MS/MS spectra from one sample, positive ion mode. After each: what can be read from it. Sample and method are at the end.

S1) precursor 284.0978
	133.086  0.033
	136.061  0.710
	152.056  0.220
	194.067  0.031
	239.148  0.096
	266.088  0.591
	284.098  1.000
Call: Likely formula C10H13N5O5 ([M+H]+, ion C10H14N5O5+). Retention 3.2 min.
Assigned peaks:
- 136.061 C5H6N5+
- 152.056 C5H6N5O+
- 194.067 C7H8N5O2+ (loss of C3H6O3)
- 266.088 C10H12N5O4+ (loss of H2O)
- 284.098 C10H14N5O5+ precursor

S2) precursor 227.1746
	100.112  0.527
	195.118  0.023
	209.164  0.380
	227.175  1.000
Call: Composition C12H23N2O2+; not identified further. Retention 3.9 min.
Assigned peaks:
- 100.112 C6H14N+
- 209.164 C12H21N2O+ (loss of H2O)
- 227.175 C12H23N2O2+ precursor

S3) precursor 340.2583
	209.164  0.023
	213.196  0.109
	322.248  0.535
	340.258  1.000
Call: Likely formula C18H33N3O3 ([M+H]+, ion C18H34N3O3+). Likely class: Lactams. Retention 3.9 min.
Assigned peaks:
- 209.164 C12H21N2O+
- 213.196 C12H25N2O+
- 322.248 C18H32N3O2+ (loss of H2O)
- 340.258 C18H34N3O3+ precursor
Possible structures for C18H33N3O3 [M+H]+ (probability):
- O=C1CCCCCNC(=O)CCCCC(=O)NCCCCCCN1 (in silico) (18%)
- O=C1CCCCCNC(=O)CCCCCNC(=O)CCCCCN1 (16%)
- something else (66%)

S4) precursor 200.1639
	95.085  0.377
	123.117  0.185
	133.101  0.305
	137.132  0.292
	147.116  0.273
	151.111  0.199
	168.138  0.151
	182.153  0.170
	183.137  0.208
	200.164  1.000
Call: Composition C11H22NO2+; not identified further. Retention 4.6 min.
Assigned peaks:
- 95.085 C7H11+
- 123.117 C9H15+ (loss of C2H7NO2)
- 133.101 C10H13+ (loss of CH9NO2)
- 137.132 C10H17+ (loss of CH5NO2)
- 147.116 C11H15+ (loss of 2 H2O + NH3)
- 151.111 C10H15O+ (loss of CH7NO)
- 168.138 C10H18NO+ (loss of CH4O)
- 182.153 C11H20NO+ (loss of H2O)
- 183.137 C11H19O2+ (loss of NH3)
- 200.164 C11H22NO2+ precursor

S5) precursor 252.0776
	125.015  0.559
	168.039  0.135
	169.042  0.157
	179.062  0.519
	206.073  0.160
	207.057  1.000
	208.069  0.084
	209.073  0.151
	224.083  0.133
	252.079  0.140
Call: Likely formula C13H14ClNO2 ([M+H]+, ion C13H15ClNO2+). Likely class: Benzene and substituted derivatives. Retention 5.9 min.
Assigned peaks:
- 125.015 C7H6Cl+
- 169.042 C9H10ClO+ (loss of C4H5NO)
- 179.062 C11H12Cl+ (loss of C2H3NO2)
- 206.073 C12H13ClN+ (loss of CH2O2)
- 207.057 C12H12ClO+ (loss of CH3NO)
- 209.073 C12H14ClO+ (loss of HNCO)
- 224.083 C12H15ClNO+ (loss of CO)
- 252.079 C13H15ClNO2+ precursor
Possible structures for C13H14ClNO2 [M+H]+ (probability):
- N-[(1S)-1-(2-chlorophenyl)-2-oxocyclohexyl]formamide, O=CNC1(c2ccccc2Cl)CCCCC1=O (in silico) (20%)
- something else (80%)

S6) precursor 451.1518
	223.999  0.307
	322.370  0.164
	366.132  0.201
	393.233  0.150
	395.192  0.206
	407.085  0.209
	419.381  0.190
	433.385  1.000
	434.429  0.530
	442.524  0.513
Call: Unknown. Retention 6.0 min.

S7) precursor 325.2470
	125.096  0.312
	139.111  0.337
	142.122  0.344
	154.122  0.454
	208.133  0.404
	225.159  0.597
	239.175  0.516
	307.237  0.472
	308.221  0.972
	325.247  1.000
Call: Composition C18H33N2O3+; not identified further. Retention 6.2 min.
Assigned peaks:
- 125.096 C8H13O+
- 139.111 C9H15O+
- 142.122 C8H16NO+
- 154.122 C9H16NO+
- 208.133 C12H18NO2+
- 225.159 C12H21N2O2+
- 239.175 C13H23N2O2+ (loss of C5H10O)
- 307.237 C18H31N2O2+ (loss of H2O)
- 308.221 C18H30NO3+ (loss of NH3)
- 325.247 C18H33N2O3+ precursor

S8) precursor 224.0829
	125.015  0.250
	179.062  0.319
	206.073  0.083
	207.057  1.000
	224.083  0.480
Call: Composition C12H15ClNO+; not identified further. Retention 7.3 min.
Assigned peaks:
- 125.015 C7H6Cl+ (loss of C5H9NO)
- 179.062 C11H12Cl+ (loss of CH3NO)
- 206.073 C12H13ClN+ (loss of H2O)
- 207.057 C12H12ClO+ (loss of NH3)
- 224.083 C12H15ClNO+ precursor

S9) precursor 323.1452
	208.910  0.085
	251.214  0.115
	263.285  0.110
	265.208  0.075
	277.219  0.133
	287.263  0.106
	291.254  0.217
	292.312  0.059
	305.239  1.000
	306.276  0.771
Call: Unknown. Retention 7.6 min.

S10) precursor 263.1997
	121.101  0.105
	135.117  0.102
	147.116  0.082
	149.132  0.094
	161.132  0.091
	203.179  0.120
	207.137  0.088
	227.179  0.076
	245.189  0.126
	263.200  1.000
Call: Composition C17H27O2+; not identified further. Retention 8.2 min.
Assigned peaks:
- 121.101 C9H13+
- 135.117 C10H15+
- 147.116 C11H15+
- 149.132 C11H17+
- 161.132 C12H17+
- 203.179 C15H23+ (loss of C2H4O2)
- 207.137 C13H19O2+ (loss of C4H8)
- 227.179 C17H23+ (loss of 2 H2O)
- 245.189 C17H25O+ (loss of H2O)
- 263.200 C17H27O2+ precursor

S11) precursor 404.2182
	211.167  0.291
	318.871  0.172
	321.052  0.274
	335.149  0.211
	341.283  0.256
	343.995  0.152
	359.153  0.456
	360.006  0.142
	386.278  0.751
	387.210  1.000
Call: Not annotated. Retention 9.1 min.

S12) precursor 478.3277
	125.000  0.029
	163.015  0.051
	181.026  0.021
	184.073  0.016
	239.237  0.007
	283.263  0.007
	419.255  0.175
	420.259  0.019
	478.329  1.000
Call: Composition C24H49NO6P+; not identified further. Retention 18.1 min.
Assigned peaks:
- 125.000 C2H6O4P+
- 163.015 C5H8O4P+
- 181.026 C5H10O5P+
- 184.073 C5H15NO4P+
- 239.237 C16H31O+
- 283.263 C18H35O2+
- 419.255 C21H40O6P+ (loss of C3H9N)
- 478.329 C24H49NO6P+ precursor

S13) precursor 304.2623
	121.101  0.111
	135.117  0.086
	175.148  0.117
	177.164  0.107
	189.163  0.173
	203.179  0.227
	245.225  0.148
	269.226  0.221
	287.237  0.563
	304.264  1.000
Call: Composition C20H34NO+; not identified further. Retention 20.7 min.
Assigned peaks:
- 121.101 C9H13+
- 135.117 C10H15+
- 175.148 C13H19+
- 177.164 C13H21+
- 189.163 C14H21+
- 203.179 C15H23+
- 245.225 C18H29+ (loss of C2H5NO)
- 269.226 C20H29+ (loss of H2O + NH3)
- 287.237 C20H31O+ (loss of NH3)
- 304.264 C20H34NO+ precursor

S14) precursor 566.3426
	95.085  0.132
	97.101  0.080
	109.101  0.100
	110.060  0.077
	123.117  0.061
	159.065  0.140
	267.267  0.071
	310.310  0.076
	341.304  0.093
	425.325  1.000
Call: Composition C27H53NO9P+; not identified further. Retention 23.2 min.
Assigned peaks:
- 95.085 C7H11+
- 97.101 C7H13+
- 109.101 C8H13+
- 110.060 C6H8NO+
- 123.117 C9H15+
- 159.065 C7H11O4+
- 267.267 C18H35O+
- 310.310 C20H40NO+
- 341.304 C21H41O3+
- 425.325 C25H45O5+

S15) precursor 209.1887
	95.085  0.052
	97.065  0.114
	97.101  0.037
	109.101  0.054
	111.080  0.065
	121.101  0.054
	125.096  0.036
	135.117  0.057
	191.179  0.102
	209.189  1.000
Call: Likely formula C14H24O ([M+H]+, ion C14H25O+). Retention 24.3 min.
Assigned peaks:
- 95.085 C7H11+
- 97.065 C6H9O+
- 97.101 C7H13+
- 109.101 C8H13+
- 111.080 C7H11O+ (loss of C7H14)
- 121.101 C9H13+ (loss of C5H12O)
- 125.096 C8H13O+ (loss of C6H12)
- 135.117 C10H15+ (loss of C4H10O)
- 191.179 C14H23+ (loss of H2O)
- 209.189 C14H25O+ precursor

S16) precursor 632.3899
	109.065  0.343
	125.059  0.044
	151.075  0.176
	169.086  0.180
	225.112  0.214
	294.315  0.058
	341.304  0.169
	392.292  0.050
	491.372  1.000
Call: Composition C32H59NO9P+; not identified further. Retention 25.0 min.
Assigned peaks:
- 109.065 C7H9O+
- 125.059 C7H9O2+
- 151.075 C9H11O2+
- 169.086 C9H13O3+
- 225.112 C12H17O4+
- 294.315 C20H40N+
- 341.304 C21H41O3+
- 392.292 C20H43NO4P+
- 491.372 C30H51O5+

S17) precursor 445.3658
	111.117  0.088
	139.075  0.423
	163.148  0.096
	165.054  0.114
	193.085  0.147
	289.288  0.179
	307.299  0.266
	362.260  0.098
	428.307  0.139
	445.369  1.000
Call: Composition C29H49O3+; not identified further. Retention 40.6 min.
Assigned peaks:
- 111.117 C8H15+
- 139.075 C8H11O2+
- 163.148 C12H19+
- 165.054 C9H9O3+
- 193.085 C11H13O3+
- 289.288 C21H37+
- 307.299 C21H39O+
- 445.369 C29H49O3+ precursor

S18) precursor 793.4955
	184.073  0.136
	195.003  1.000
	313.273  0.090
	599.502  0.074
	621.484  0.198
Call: Likely formula C42H75O10P ([M+Na]+, ion C42H75NaO10P+). Likely class: Glycerophospholipids. Retention 46.2 min.
Assigned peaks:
- 184.073 C9H12O4+•
- 195.003 C3H9NaO6P+
- 313.273 C19H37O3+

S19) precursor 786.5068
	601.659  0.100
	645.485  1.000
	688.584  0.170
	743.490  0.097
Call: phosphatidylethanolamine; PE 40:9; C45H72NO8P; [M+H]+. Retention 46.5 min.

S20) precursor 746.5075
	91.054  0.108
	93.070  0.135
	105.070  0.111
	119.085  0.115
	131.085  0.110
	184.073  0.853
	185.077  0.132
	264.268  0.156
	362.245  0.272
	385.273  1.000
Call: Composition C43H73NO7P+; not identified further. Retention 51.2 min.
Assigned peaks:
- 91.054 C7H7+
- 93.070 C7H9+
- 105.070 C8H9+
- 119.085 C9H11+
- 131.085 C10H11+
- 184.073 C5H15NO4P+
- 264.268 C18H34N+
- 362.245 C18H37NO4P+
- 385.273 C25H37O3+

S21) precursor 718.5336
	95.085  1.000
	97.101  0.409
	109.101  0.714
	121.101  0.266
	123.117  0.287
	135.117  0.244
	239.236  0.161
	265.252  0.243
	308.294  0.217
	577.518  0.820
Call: Composition C39H77NO8P+; not identified further. Likely class: Glycerophospholipids. Retention 55.4 min.
Assigned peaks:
- 95.085 C7H11+
- 97.101 C7H13+
- 109.101 C8H13+
- 121.101 C9H13+
- 123.117 C9H15+
- 135.117 C10H15+
- 239.236 C16H31O+
- 265.252 C18H33O+
- 308.294 C20H38NO+
- 577.518 C37H69O4+

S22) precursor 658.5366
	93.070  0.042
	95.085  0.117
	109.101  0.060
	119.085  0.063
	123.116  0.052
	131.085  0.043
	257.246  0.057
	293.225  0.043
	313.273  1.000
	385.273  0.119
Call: C41H68O5, seen as [M+NH4]+: DG 16:0_22:6. Double-bond positions are not determined. Retention 57.9 min.
Assigned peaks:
- 93.070 C7H9+
- 95.085 C7H11+
- 109.101 C8H13+
- 119.085 C9H11+
- 123.116 C9H15+
- 131.085 C10H11+
- 257.246 C16H33O2+
- 293.225 C22H29+
- 313.273 C19H37O3+
- 385.273 C25H37O3+

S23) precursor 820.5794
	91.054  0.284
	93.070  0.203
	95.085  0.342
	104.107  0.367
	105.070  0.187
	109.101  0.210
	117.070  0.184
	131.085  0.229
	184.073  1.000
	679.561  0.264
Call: Composition C47H83NO8P+; not identified further. Retention 58.4 min.
Assigned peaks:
- 91.054 C7H7+
- 93.070 C7H9+
- 95.085 C7H11+
- 104.107 C5H14NO+
- 105.070 C8H9+
- 109.101 C8H13+
- 117.070 C9H9+
- 131.085 C10H11+
- 184.073 C5H15NO4P+

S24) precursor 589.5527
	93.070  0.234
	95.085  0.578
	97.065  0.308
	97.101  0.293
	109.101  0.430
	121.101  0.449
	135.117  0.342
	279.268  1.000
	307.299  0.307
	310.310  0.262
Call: Composition C39H73O3+; not identified further. Retention 59.9 min.
Assigned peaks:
- 93.070 C7H9+
- 95.085 C7H11+
- 97.065 C6H9O+
- 97.101 C7H13+
- 109.101 C8H13+
- 121.101 C9H13+
- 135.117 C10H15+
- 279.268 C19H35O+
- 307.299 C21H39O+

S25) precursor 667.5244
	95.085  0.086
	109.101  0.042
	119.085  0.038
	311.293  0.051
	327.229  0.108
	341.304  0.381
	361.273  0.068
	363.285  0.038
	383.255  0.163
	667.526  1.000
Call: Best ion formula, uncertain: C41H72NaO5+. Retention 61.5 min.
Assigned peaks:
- 95.085 C7H11+
- 109.101 C8H13+
- 119.085 C9H11+
- 311.293 C20H39O2+
- 327.229 C20H32NaO2+
- 341.304 C21H41O3+
- 361.273 C23H37O3+
- 363.285 C21H40NaO3+
- 383.255 C23H36NaO3+
- 667.526 C41H72NaO5+ precursor

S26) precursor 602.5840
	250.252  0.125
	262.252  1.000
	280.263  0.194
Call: Composition C40H76NO2+; not identified further. Retention 62.1 min.
Assigned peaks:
- 250.252 C17H32N+
- 262.252 C18H32N+
- 280.263 C18H34NO+

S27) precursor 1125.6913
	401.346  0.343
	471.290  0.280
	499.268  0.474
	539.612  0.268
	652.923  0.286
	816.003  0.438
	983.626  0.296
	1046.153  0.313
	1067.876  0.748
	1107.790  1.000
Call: Unassigned. Retention 63.1 min.

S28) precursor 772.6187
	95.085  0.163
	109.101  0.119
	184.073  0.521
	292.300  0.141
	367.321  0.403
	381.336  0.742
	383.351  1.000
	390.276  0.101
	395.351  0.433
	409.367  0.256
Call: ether phosphatidylcholine; PC O-36:2; C44H86NO7P; [M+H]+. Retention 63.7 min.
Assigned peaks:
- 95.085 C7H11+
- 109.101 C8H13+
- 184.073 C5H15NO4P+
- 292.300 C20H38N+
- 367.321 C23H43O3+
- 381.336 C24H45O3+
- 383.351 C24H47O3+
- 390.276 C20H41NO4P+
- 395.351 C25H47O3+
- 409.367 C26H49O3+

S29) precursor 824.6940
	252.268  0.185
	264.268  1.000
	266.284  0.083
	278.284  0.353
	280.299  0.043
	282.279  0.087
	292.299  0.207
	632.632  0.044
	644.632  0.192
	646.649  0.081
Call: HexCer 43:2;O2, C49H93NO8, [M+H]+; hexosylceramide by its class-specific fragments. Only the total of carbons and double bonds is known. Retention 63.8 min.
Assigned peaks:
- 252.268 C17H34N+
- 264.268 C18H34N+
- 266.284 C18H36N+
- 278.284 C19H36N+
- 280.299 C19H38N+
- 282.279 C18H36NO+
- 292.299 C20H38N+
- 632.632 C42H82NO2+
- 644.632 C43H82NO2+
- 646.649 C43H84NO2+

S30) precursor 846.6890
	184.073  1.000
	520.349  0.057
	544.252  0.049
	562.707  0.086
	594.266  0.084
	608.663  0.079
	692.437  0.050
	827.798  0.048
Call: Lipid: PC 40:0 (C48H96NO8P, [M+H]+). Only the total of carbons and double bonds is known. Retention 64.6 min.
Assigned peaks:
- 184.073 C5H15NO4P+

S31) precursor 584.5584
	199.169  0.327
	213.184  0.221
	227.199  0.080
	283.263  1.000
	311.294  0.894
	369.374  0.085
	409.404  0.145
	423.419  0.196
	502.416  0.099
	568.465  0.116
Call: Likely formula C36H70O4 ([M+NH4]+, ion C36H74NO4+). Retention 66.7 min.
Assigned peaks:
- 199.169 C12H23O2+
- 213.184 C13H25O2+
- 227.199 C14H27O2+
- 283.263 C18H35O2+
- 311.294 C20H39O2+
- 409.404 C27H53O2+
- 423.419 C28H55O2+

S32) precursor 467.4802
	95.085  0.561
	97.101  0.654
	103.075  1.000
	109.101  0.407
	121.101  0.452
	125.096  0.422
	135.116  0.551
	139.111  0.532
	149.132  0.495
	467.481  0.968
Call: Best ion formula, uncertain: C31H63O2+. Retention 66.8 min.
Assigned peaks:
- 95.085 C7H11+
- 97.101 C7H13+
- 103.075 C5H11O2+
- 109.101 C8H13+
- 121.101 C9H13+
- 125.096 C8H13O+
- 135.116 C10H15+
- 139.111 C9H15O+
- 149.132 C11H17+
- 467.481 C31H63O2+ precursor

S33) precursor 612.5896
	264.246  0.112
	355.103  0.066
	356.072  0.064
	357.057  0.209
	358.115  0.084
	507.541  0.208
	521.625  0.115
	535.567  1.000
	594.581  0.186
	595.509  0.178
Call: Composition C38H78NO4+; not identified further. Retention 69.0 min.
Assigned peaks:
- 594.581 C38H76NO3+ (loss of H2O)

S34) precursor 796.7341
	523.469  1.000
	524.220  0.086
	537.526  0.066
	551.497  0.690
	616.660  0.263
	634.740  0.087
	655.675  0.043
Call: Likely formula C49H94O6 ([M+NH4]+, ion C49H98NO6+). Retention 70.6 min.
Assigned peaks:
- 523.469 C33H63O4+
- 655.675 C46H87O+

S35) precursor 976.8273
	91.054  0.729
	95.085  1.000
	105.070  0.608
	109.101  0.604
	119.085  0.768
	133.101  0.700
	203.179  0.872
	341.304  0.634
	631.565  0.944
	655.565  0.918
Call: [M+NH4]+ of TG 60:8, C63H106O6 (rule-based lipid annotation). Retention 71.3 min.
Assigned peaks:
- 91.054 C7H7+
- 95.085 C7H11+
- 105.070 C8H9+
- 109.101 C8H13+
- 119.085 C9H11+
- 133.101 C10H13+
- 203.179 C15H23+
- 341.304 C21H41O3+
- 631.565 C41H75O4+
- 655.565 C43H75O4+

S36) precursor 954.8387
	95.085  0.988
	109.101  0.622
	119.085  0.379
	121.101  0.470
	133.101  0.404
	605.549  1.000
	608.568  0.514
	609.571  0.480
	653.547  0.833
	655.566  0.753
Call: Likely formula C61H108O6 ([M+NH4]+, ion C61H112NO6+). Likely class: Glycerolipids. Retention 71.9 min.
Assigned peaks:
- 95.085 C7H11+
- 109.101 C8H13+
- 119.085 C9H11+
- 121.101 C9H13+
- 133.101 C10H13+
- 605.549 C39H73O4+
- 653.547 C43H73O4+
- 655.566 C43H75O4+

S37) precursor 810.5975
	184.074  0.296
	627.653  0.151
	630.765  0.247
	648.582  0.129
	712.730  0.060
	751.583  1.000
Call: [M+H]+ of PC 38:4, C46H84NO8P. Retention 80.9 min.
Assigned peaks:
- 184.074 C5H15NO4P+
- 751.583 C44H82NO6P+•

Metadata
Species: Mus musculus
Mass spectrometer: LTQ Orbitrap Velos
Method: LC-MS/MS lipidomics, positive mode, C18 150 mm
Strain: C57BL/6J
Treatment: wild-type West Nile virus
Time: 2 days
Material: brain cortex
Extract: MPLEx chloroform/methanol, lipid phase
Title: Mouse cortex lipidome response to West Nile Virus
Tags: omics, lipidomics, WNV
